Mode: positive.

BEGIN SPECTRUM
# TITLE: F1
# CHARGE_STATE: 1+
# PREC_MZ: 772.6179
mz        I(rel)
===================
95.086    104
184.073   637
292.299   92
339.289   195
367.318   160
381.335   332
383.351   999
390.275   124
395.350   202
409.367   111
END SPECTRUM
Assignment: Lipid: PC O-36:2 (C44H86NO7P, [M+H]+). Only the total of carbons and double bonds is known. Eluted at 63.6 min.
Peaks: 95.086 C7H11+; 184.073 C5H15NO4P+; 292.299 C20H38N+; 339.289 C21H39O3+; 367.318 C23H43O3+; 381.335 C24H45O3+; 383.351 C24H47O3+; 390.275 C20H41NO4P+; 395.350 C25H47O3+; 409.367 C26H49O3+

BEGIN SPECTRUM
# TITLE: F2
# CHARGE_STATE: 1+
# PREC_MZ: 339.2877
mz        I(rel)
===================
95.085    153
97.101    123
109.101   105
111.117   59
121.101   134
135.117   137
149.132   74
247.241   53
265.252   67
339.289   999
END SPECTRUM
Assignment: Ion formula C21H39O3+; adduct and structure open. Eluted at 63.5 min.
Peaks: 95.085 C7H11+; 97.101 C7H13+; 109.101 C8H13+; 111.117 C8H15+; 121.101 C9H13+; 135.117 C10H15+; 149.132 C11H17+; 247.241 C18H31+ loss of C3H8O3; 265.252 C18H33O+ loss of C3H6O2; 339.289 precursor

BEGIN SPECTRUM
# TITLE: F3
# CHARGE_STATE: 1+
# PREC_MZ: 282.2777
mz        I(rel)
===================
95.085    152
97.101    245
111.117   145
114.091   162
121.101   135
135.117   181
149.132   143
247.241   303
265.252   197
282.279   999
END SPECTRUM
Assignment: Ion formula C18H36NO+; adduct and structure open. Class: Fatty Acyls. Eluted at 63.8 min.
Peaks: 95.085 C7H11+; 97.101 C7H13+; 111.117 C8H15+; 114.091 C6H12NO+; 121.101 C9H13+; 135.117 C10H15+; 149.132 C11H17+; 247.241 C18H31+ loss of H2O + NH3; 265.252 C18H33O+ loss of NH3; 282.279 precursor

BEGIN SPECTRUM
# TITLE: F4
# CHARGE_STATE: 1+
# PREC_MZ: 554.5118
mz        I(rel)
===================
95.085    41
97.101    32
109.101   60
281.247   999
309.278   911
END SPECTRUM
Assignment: Ion formula C34H68NO4+; adduct and structure open. Eluted at 64.0 min.
Peaks: 95.085 C7H11+; 109.101 C8H13+; 281.247 C18H33O2+; 309.278 C20H37O2+

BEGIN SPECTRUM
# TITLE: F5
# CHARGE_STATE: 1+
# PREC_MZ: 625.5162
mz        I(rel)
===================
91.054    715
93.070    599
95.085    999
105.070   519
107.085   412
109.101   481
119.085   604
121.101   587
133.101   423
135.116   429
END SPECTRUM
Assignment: C41H69O4+; most likely C41H70O5 as [M+H-H2O]+. No structure assigned. Eluted at 66.2 min.
Peaks: 91.054 C7H7+; 93.070 C7H9+; 95.085 C7H11+; 105.070 C8H9+; 107.085 C8H11+; 109.101 C8H13+; 119.085 C9H11+; 121.101 C9H13+; 133.101 C10H13+; 135.116 C10H15+

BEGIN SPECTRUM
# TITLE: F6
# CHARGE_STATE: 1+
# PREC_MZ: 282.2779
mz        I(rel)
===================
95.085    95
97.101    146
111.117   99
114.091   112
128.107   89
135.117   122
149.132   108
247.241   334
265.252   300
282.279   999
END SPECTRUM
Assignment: Ion formula C18H36NO+; adduct and structure open. Eluted at 64.8 min.
Peaks: 95.085 C7H11+; 97.101 C7H13+; 111.117 C8H15+; 114.091 C6H12NO+; 128.107 C7H14NO+; 135.117 C10H15+; 149.132 C11H17+; 247.241 C18H31+ loss of H2O + NH3; 265.252 C18H33O+ loss of NH3; 282.279 precursor

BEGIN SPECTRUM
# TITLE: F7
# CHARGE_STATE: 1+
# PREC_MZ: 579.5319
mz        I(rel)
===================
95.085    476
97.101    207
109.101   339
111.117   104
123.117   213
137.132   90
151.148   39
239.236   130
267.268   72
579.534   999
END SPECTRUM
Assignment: Ion formula C37H71O4+; adduct and structure open. Eluted at 63.3 min.
Peaks: 95.085 C7H11+; 97.101 C7H13+; 109.101 C8H13+; 111.117 C8H15+; 123.117 C9H15+; 137.132 C10H17+; 151.148 C11H19+; 239.236 C16H31O+; 267.268 C18H35O+; 579.534 precursor

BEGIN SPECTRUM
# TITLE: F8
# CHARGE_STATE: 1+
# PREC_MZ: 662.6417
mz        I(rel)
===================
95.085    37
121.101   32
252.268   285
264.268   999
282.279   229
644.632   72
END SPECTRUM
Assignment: Fragments are those of a ceramide. Mass fits Cer 18:1;O2/25:1, C43H83NO3, as [M+H]+. Eluted at 63.9 min.
Peaks: 252.268 C17H34N+; 264.268 C18H34N+; 282.279 C18H36NO+; 644.632 C43H82NO2+ loss of H2O

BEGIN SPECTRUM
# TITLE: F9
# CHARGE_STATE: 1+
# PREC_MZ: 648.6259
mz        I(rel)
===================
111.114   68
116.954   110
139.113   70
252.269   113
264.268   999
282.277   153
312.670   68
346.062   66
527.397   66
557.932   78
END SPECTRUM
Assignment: Head-group and chain ions give ceramide: Cer 18:1;O2/24:1, C42H81NO3, [M+H]+. Eluted at 63.6 min.
Peaks: 252.269 C17H34N+; 264.268 C18H34N+; 282.277 C18H36NO+

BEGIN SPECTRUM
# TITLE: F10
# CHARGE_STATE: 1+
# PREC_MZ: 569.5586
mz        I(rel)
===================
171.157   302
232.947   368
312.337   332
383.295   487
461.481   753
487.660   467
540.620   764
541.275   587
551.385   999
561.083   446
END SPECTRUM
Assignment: Not annotated. Eluted at 64.9 min.

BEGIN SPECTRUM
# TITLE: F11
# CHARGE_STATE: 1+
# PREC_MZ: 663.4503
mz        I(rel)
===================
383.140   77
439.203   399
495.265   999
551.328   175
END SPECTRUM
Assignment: [M+H]+, C42H63O4P, CC(C)(C)c1ccc(OP(=O)(Oc2ccc(C(C)(C)C)cc2C(C)(C)C)Oc2ccc(C(C)(C)C)cc2C(C)(C)C)c(C(C)(C)C)c1, Tris(2,4-di-tert-butylphenyl)phosphate [level 2]. Eluted at 67.3 min.
Peaks: 383.140 C22H24O4P+; 439.203 C26H32O4P+; 495.265 C30H40O4P+; 551.328 C34H48O4P+

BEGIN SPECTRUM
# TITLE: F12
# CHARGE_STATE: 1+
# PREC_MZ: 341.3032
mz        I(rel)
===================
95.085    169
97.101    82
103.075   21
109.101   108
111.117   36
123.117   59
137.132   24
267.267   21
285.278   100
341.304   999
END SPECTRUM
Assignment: Ion formula C21H41O3+; adduct and structure open. Class: Glycerolipids. Eluted at 65.2 min.
Peaks: 95.085 C7H11+; 97.101 C7H13+; 103.075 C5H11O2+; 109.101 C8H13+; 111.117 C8H15+; 123.117 C9H15+; 137.132 C10H17+; 267.267 C18H35O+ loss of C3H6O2; 285.278 C18H37O2+ loss of C3H4O; 341.304 precursor

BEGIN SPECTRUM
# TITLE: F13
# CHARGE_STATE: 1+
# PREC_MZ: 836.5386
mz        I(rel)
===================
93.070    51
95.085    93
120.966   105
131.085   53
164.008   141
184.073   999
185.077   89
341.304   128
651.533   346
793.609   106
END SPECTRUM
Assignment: Fragments are those of a phosphatidylserine. Mass fits PS 40:6, C46H78NO10P, as [M+H]+. Eluted at 66.3 min.
Peaks: 93.070 C7H9+; 95.085 C7H11+; 131.085 C10H11+; 341.304 C21H41O3+

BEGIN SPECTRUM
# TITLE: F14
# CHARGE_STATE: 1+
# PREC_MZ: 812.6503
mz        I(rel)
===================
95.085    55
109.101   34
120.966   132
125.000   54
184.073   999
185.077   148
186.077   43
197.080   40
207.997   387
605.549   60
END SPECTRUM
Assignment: Precursor ion composition C47H91NO7P+; no structure assigned. Eluted at 67.1 min.
Peaks: 95.085 C7H11+; 125.000 C2H6O4P+; 184.073 C5H15NO4P+; 197.080 C10H13O4+; 605.549 C39H73O4+

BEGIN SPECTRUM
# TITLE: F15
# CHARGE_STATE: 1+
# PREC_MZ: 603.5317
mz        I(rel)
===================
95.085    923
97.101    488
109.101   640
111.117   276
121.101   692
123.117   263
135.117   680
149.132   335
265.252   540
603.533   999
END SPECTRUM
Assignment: C39H71O4+; most likely C39H72O5 as [M+H-H2O]+. No structure assigned. Class: Glycerolipids. Eluted at 66.9 min.
Peaks: 95.085 C7H11+; 97.101 C7H13+; 109.101 C8H13+; 111.117 C8H15+; 121.101 C9H13+; 123.117 C9H15+; 135.117 C10H15+; 149.132 C11H17+; 265.252 C18H33O+; 603.533 precursor

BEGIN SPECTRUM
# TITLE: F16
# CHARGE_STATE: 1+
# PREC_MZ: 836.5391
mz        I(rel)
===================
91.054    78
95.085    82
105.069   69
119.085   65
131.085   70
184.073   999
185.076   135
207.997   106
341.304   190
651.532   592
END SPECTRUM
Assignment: C46H79NO10P+; most likely C46H78NO10P as [M+H]+. No structure assigned. Class: Glycerophospholipids. Eluted at 65.2 min.
Peaks: 91.054 C7H7+; 95.085 C7H11+; 105.069 C8H9+; 119.085 C9H11+; 131.085 C10H11+; 184.073 C5H15NO4P+; 341.304 C21H41O3+

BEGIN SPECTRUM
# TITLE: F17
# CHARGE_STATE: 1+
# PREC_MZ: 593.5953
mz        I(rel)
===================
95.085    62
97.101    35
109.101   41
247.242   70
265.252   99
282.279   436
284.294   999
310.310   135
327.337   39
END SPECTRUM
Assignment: C38H77N2O2+; most likely C38H76N2O2 as [M+H]+. No structure assigned. Eluted at 64.5 min.
Peaks: 95.085 C7H11+; 109.101 C8H13+; 247.242 C18H31+; 265.252 C18H33O+; 282.279 C18H36NO+; 284.294 C18H38NO+; 310.310 C20H40NO+
Possible structures for C38H76N2O2 [M+H]+ (probability): N-[1-(octadecanoylamino)ethyl]octadecanamide, CCCCCCCCCCCCCCCCCC(=O)NC(C)NC(=O)CCCCCCCCCCCCCCCCC: 0.38; something else: 0.62

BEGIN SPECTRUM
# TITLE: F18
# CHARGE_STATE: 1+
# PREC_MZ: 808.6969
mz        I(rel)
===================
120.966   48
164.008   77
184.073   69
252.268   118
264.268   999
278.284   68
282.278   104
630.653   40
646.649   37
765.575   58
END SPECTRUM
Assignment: C49H94NO7+; most likely C49H95NO8 as [M+H-H2O]+. No structure assigned. Eluted at 64.3 min.
Peaks: 252.268 C17H34N+; 264.268 C18H34N+; 278.284 C19H36N+; 282.278 C18H36NO+

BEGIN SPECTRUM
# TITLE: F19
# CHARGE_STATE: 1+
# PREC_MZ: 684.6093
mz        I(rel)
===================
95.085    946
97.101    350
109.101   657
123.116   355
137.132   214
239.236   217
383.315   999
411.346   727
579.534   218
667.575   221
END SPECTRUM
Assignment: C41H82NO6+; most likely C41H78O6 as [M+NH4]+. No structure assigned. Eluted at 66.6 min.
Peaks: 95.085 C7H11+; 97.101 C7H13+; 109.101 C8H13+; 123.116 C9H15+; 137.132 C10H17+; 239.236 C16H31O+; 383.315 C23H43O4+; 411.346 C25H47O4+; 579.534 C37H71O4+

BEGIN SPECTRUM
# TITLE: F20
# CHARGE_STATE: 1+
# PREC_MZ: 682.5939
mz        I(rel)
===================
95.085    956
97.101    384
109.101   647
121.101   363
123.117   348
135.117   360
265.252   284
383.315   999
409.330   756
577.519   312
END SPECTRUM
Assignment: C41H80NO6+; most likely C41H76O6 as [M+NH4]+. No structure assigned. Class: Glycerolipids. Eluted at 65.0 min.
Peaks: 95.085 C7H11+; 97.101 C7H13+; 109.101 C8H13+; 121.101 C9H13+; 123.117 C9H15+; 135.117 C10H15+; 265.252 C18H33O+; 383.315 C23H43O4+; 409.330 C25H45O4+; 577.519 C37H69O4+

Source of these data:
Source: Mus musculus
Acquired on: LTQ Orbitrap Velos
Strain: C57BL/6J
Treatment: mock (PBS)
Time: 1 days
Extract: MPLEx chloroform/methanol, lipid phase
Method: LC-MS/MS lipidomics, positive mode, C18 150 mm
Material: brain cortex
Project: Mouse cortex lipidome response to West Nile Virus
